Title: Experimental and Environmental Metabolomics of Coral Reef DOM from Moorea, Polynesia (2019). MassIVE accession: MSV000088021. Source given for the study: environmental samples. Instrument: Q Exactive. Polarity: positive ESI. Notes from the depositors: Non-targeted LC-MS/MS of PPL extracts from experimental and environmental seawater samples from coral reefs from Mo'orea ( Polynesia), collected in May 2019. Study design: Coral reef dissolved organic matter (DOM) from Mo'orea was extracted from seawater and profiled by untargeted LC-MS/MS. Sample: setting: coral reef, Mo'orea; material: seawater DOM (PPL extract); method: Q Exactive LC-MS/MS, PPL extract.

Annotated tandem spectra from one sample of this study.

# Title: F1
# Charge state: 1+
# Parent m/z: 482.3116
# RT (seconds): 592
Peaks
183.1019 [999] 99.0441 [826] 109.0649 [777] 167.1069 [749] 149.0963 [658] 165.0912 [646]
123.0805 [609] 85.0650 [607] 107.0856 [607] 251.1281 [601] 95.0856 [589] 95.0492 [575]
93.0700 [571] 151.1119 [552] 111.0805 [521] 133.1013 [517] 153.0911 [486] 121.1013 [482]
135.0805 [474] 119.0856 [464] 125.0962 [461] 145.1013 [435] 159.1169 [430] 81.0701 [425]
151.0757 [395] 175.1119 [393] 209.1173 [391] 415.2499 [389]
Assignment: C26H44NO7+; most likely C26H40O7 as [M+NH4]+. No structure assigned.
Peak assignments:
81.0701 = C6H9+
85.0650 = C5H9O+
93.0700 = C7H9+
95.0492 = C6H7O+
95.0856 = C7H11+
99.0441 = C5H7O2+
107.0856 = C8H11+
109.0649 = C7H9O+
111.0805 = C7H11O+
119.0856 = C9H11+
151.0757 = C9H11O2+
151.1119 = C10H15O+
159.1169 = C12H15+
175.1119 = C12H15O+
183.1019 = C10H15O3+
209.1173 = C12H17O3+
251.1281 = C14H19O4+

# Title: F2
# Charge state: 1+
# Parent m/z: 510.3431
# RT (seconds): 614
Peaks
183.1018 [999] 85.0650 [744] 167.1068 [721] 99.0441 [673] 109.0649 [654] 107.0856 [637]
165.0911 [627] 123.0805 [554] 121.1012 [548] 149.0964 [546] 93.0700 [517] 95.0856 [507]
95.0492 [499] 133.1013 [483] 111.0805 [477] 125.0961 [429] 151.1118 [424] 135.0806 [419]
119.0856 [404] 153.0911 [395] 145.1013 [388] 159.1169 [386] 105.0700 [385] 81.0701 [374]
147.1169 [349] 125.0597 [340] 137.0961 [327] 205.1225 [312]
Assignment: C28H48NO7+; most likely C28H44O7 as [M+NH4]+. No structure assigned.
Peak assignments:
81.0701 = C6H9+
85.0650 = C5H9O+
93.0700 = C7H9+
95.0492 = C6H7O+
95.0856 = C7H11+
99.0441 = C5H7O2+
105.0700 = C8H9+
107.0856 = C8H11+
109.0649 = C7H9O+
111.0805 = C7H11O+
119.0856 = C9H11+
147.1169 = C11H15+
151.1118 = C10H15O+
159.1169 = C12H15+
183.1018 = C10H15O3+
205.1225 = C13H17O2+

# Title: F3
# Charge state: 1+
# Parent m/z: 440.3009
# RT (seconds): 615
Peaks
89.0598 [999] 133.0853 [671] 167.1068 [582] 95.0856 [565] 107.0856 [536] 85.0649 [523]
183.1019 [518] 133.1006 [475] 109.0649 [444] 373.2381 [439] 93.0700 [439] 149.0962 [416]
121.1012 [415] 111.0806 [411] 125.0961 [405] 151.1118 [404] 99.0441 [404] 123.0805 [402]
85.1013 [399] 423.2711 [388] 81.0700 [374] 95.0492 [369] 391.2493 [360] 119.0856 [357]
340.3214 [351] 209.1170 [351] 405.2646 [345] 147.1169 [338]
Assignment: Composition C24H42NO6+; not identified further.
Peak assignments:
81.0700 = C6H9+
85.0649 = C5H9O+
85.1013 = C6H13+
93.0700 = C7H9+
95.0492 = C6H7O+
95.0856 = C7H11+
99.0441 = C5H7O2+
107.0856 = C8H11+
109.0649 = C7H9O+
111.0806 = C7H11O+
119.0856 = C9H11+
147.1169 = C11H15+
151.1118 = C10H15O+
183.1019 = C10H15O3+
209.1170 = C12H17O3+
340.3214 = C21H42NO2+ loss of C3O4
373.2381 = C23H33O4+ loss of CH9NO2
391.2493 = C23H35O5+ loss of CH7NO
405.2646 = C24H37O5+ loss of H2O + NH3

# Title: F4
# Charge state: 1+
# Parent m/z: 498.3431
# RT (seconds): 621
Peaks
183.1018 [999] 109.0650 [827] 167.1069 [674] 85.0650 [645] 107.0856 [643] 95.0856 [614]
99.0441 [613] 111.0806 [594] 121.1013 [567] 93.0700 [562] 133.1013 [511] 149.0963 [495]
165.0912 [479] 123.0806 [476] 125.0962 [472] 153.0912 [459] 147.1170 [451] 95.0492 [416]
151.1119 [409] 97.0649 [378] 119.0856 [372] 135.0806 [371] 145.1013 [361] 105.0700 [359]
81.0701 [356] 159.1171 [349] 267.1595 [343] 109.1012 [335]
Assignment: C27H48NO7+; most likely C27H44O7 as [M+NH4]+. No structure assigned.
Peak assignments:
81.0701 = C6H9+
85.0650 = C5H9O+
93.0700 = C7H9+
95.0492 = C6H7O+
95.0856 = C7H11+
97.0649 = C6H9O+
99.0441 = C5H7O2+
105.0700 = C8H9+
107.0856 = C8H11+
109.0650 = C7H9O+
109.1012 = C8H13+
111.0806 = C7H11O+
119.0856 = C9H11+
147.1170 = C11H15+
151.1119 = C10H15O+
159.1171 = C12H15+
183.1018 = C10H15O3+
267.1595 = C15H23O4+

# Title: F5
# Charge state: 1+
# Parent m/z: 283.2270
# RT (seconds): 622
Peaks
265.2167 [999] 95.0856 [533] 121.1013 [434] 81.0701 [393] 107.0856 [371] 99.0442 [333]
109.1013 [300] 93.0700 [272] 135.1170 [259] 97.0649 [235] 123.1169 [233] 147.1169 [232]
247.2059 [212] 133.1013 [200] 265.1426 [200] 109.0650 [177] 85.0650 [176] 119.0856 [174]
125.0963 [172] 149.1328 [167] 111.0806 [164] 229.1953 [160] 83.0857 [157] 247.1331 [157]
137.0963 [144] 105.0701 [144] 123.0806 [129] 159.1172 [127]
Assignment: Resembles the [M+H-H2O]+ spectrum of FA 18:2;O3 (m/z 311.2217); the precursor differs by -CO. Ion formula C17H31O3+. The formula is firmer than the structure.
Peak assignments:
81.0701 = C6H9+
83.0857 = C6H11+
93.0700 = C7H9+
95.0856 = C7H11+
97.0649 = C6H9O+
105.0701 = C8H9+
107.0856 = C8H11+
109.0650 = C7H9O+
109.1013 = C8H13+
111.0806 = C7H11O+
119.0856 = C9H11+
123.1169 = C9H15+
135.1170 = C10H15+
147.1169 = C11H15+
149.1328 = C11H17+
229.1953 = C17H25+ loss of 3 H2O
247.2059 = C17H27O+ loss of 2 H2O
265.2167 = C17H29O2+ loss of H2O

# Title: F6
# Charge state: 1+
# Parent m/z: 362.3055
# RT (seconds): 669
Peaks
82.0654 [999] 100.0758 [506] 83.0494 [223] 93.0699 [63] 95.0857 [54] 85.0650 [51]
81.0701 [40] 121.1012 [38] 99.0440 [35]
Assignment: Composition C23H40NO2+; not identified further.
Peak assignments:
82.0654 = C5H8N+
83.0494 = C5H7O+
85.0650 = C5H9O+
93.0699 = C7H9+
95.0857 = C7H11+
100.0758 = C5H10NO+

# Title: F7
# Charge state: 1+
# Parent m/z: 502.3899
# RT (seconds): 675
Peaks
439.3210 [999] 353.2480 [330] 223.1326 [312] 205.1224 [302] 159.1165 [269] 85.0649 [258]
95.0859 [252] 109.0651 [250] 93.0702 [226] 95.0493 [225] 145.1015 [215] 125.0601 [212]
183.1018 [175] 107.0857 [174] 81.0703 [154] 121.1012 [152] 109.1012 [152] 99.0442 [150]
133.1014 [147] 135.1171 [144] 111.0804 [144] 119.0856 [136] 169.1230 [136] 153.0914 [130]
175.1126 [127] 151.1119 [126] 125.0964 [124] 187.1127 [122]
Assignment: Best ion formula, uncertain: C31H52NO4+.
Peak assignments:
81.0703 = C6H9+
85.0649 = C5H9O+
93.0702 = C7H9+
95.0493 = C6H7O+
95.0859 = C7H11+
99.0442 = C5H7O2+
107.0857 = C8H11+
109.0651 = C7H9O+
109.1012 = C8H13+
111.0804 = C7H11O+
119.0856 = C9H11+
135.1171 = C10H15+
151.1119 = C10H15O+
159.1165 = C12H15+
169.1230 = C10H17O2+
175.1126 = C12H15O+
183.1018 = C10H15O3+
187.1127 = C13H15O+
205.1224 = C13H17O2+
223.1326 = C13H19O3+
439.3210 = C29H43O3+ loss of C2H9NO

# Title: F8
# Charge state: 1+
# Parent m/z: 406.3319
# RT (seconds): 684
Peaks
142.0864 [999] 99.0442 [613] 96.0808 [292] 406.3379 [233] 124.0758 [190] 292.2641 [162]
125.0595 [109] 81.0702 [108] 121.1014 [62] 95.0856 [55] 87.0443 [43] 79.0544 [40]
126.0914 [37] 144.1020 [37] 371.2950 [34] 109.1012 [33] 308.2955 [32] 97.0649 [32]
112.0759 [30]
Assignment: Composition C25H44NO3+; not identified further.
Peak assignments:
81.0702 = C6H9+
87.0443 = C4H7O2+
95.0856 = C7H11+
96.0808 = C6H10N+
99.0442 = C5H7O2+
124.0758 = C7H10NO+
142.0864 = C7H12NO2+
292.2641 = C19H34NO+

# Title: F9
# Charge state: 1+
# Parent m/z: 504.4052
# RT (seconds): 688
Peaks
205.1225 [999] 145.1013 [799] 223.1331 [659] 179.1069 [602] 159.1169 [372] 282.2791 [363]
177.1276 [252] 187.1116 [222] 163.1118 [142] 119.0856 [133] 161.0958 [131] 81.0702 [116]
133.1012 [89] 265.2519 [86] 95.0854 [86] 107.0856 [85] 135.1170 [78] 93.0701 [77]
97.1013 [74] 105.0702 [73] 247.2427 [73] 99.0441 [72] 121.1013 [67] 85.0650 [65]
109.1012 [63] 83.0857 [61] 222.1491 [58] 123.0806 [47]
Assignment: Composition C31H54NO4+; not identified further.
Peak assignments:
81.0702 = C6H9+
83.0857 = C6H11+
85.0650 = C5H9O+
93.0701 = C7H9+
95.0854 = C7H11+
97.1013 = C7H13+
99.0441 = C5H7O2+
105.0702 = C8H9+
107.0856 = C8H11+
109.1012 = C8H13+
119.0856 = C9H11+
135.1170 = C10H15+
159.1169 = C12H15+
161.0958 = C11H13O+
163.1118 = C11H15O+
177.1276 = C12H17O+
179.1069 = C11H15O2+
187.1116 = C13H15O+
205.1225 = C13H17O2+
222.1491 = C13H20NO2+
223.1331 = C13H19O3+
247.2427 = C18H31+
265.2519 = C18H33O+
282.2791 = C18H36NO+

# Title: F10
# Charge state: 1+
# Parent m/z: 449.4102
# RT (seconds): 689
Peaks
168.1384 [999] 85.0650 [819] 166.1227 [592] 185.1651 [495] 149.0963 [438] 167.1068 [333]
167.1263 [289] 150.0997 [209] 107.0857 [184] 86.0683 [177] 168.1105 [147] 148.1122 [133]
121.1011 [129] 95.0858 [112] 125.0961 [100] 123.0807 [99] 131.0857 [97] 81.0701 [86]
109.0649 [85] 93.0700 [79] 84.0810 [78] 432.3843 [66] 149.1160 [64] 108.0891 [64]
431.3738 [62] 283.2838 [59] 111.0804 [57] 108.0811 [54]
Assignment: Best ion formula, uncertain: C28H53N2O2+. Another ion of the same compound would help confirm this.
Peak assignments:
81.0701 = C6H9+
84.0810 = C5H10N+
85.0650 = C5H9O+
93.0700 = C7H9+
95.0858 = C7H11+
107.0857 = C8H11+
108.0811 = C7H10N+
109.0649 = C7H9O+
111.0804 = C7H11O+
131.0857 = C10H11+
148.1122 = C10H14N+
166.1227 = C10H16NO+
168.1384 = C10H18NO+
185.1651 = C10H21N2O+
432.3843 = C28H50NO2+ loss of NH3

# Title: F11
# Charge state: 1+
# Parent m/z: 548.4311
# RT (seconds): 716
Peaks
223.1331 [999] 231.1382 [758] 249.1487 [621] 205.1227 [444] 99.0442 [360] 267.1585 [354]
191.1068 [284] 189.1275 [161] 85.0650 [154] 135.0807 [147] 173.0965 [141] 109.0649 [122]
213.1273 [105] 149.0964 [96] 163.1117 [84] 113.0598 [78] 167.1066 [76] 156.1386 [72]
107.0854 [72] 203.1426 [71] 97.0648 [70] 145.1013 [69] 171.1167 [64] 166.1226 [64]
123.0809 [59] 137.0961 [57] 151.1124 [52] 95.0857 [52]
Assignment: Composition C33H58NO5+; not identified further.
Peak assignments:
85.0650 = C5H9O+
95.0857 = C7H11+
97.0648 = C6H9O+
99.0442 = C5H7O2+
107.0854 = C8H11+
109.0649 = C7H9O+
113.0598 = C6H9O2+
151.1124 = C10H15O+
156.1386 = C9H18NO+
163.1117 = C11H15O+
166.1226 = C10H16NO+
171.1167 = C13H15+
173.0965 = C12H13O+
189.1275 = C13H17O+
191.1068 = C12H15O2+
203.1426 = C14H19O+
205.1227 = C13H17O2+
213.1273 = C15H17O+
223.1331 = C13H19O3+
231.1382 = C15H19O2+
249.1487 = C15H21O3+
267.1585 = C15H23O4+

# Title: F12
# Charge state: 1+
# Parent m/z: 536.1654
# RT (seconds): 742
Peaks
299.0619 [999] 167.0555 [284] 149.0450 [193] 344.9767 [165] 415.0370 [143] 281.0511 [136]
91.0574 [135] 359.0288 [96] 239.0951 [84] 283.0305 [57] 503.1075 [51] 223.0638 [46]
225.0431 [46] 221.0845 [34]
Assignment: Unknown.

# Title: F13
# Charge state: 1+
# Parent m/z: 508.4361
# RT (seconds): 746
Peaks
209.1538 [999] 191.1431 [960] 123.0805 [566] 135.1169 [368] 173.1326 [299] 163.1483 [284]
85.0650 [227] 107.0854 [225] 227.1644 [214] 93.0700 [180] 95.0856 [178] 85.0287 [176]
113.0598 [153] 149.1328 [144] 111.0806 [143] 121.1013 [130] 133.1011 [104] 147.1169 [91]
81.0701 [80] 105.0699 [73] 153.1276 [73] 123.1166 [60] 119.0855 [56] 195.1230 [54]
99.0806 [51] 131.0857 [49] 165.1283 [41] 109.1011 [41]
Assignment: Composition C31H58NO4+; not identified further.
Peak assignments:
81.0701 = C6H9+
85.0287 = C4H5O2+
85.0650 = C5H9O+
93.0700 = C7H9+
95.0856 = C7H11+
99.0806 = C6H11O+
105.0699 = C8H9+
107.0854 = C8H11+
109.1011 = C8H13+
111.0806 = C7H11O+
113.0598 = C6H9O2+
119.0855 = C9H11+
123.1166 = C9H15+
131.0857 = C10H11+
135.1169 = C10H15+
147.1169 = C11H15+
149.1328 = C11H17+
153.1276 = C10H17O+
163.1483 = C12H19+
165.1283 = C11H17O+
173.1326 = C13H17+
191.1431 = C13H19O+
209.1538 = C13H21O2+
227.1644 = C13H23O3+

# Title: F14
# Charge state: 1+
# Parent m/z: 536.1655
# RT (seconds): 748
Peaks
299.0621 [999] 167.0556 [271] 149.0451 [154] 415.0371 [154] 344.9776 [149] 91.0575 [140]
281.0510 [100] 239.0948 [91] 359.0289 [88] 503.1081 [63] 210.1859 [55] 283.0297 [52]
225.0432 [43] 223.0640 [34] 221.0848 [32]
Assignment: Unassigned.

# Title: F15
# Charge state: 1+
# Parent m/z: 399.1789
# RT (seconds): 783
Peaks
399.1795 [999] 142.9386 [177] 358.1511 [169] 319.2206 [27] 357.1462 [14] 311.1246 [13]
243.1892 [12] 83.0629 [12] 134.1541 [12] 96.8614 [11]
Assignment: Unknown.

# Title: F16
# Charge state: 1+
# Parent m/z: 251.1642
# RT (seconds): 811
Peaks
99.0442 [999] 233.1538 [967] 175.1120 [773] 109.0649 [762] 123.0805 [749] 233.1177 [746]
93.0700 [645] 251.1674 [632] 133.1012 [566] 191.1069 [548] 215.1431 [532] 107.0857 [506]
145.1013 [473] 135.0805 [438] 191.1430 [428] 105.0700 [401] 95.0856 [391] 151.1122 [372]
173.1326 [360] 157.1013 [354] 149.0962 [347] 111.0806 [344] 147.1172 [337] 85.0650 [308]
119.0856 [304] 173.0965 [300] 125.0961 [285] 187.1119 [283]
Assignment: Not annotated.

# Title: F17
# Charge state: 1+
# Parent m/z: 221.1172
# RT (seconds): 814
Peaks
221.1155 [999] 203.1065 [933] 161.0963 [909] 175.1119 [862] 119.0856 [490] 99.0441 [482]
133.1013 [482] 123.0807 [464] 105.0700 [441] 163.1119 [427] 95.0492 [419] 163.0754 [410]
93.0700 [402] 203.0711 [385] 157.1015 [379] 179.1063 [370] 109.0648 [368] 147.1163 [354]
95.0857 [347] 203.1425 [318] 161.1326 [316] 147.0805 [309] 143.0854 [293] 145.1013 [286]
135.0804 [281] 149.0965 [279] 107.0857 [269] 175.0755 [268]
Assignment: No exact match. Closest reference: Dihydroartemisinin, CC1CCC2C(C)C(O)OC3OC4(C)CCC1C32OO4 ([M+H-2H2O]+ 249.1485), shifted by -28.0313 (-C2H4). Ion formula C13H17O3+. The link is tentative.
Peak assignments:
93.0700 = C7H9+
95.0492 = C6H7O+
95.0857 = C7H11+
105.0700 = C8H9+
107.0857 = C8H11+
109.0648 = C7H9O+
119.0856 = C9H11+
143.0854 = C11H11+ loss of C2H6O3
147.0805 = C10H11O+ loss of C3H6O2
147.1163 = C11H15+ loss of C2H2O3
157.1015 = C12H13+ loss of CH2O2 + H2O
161.0963 = C11H13O+ loss of C2H4O2
163.0754 = C10H11O2+ loss of C3H6O
163.1119 = C11H15O+ loss of C2H2O2
175.1119 = C12H15O+ loss of CH2O2
179.1063 = C11H15O2+ loss of C2H2O
203.1065 = C13H15O2+ loss of H2O
221.1155 = precursor
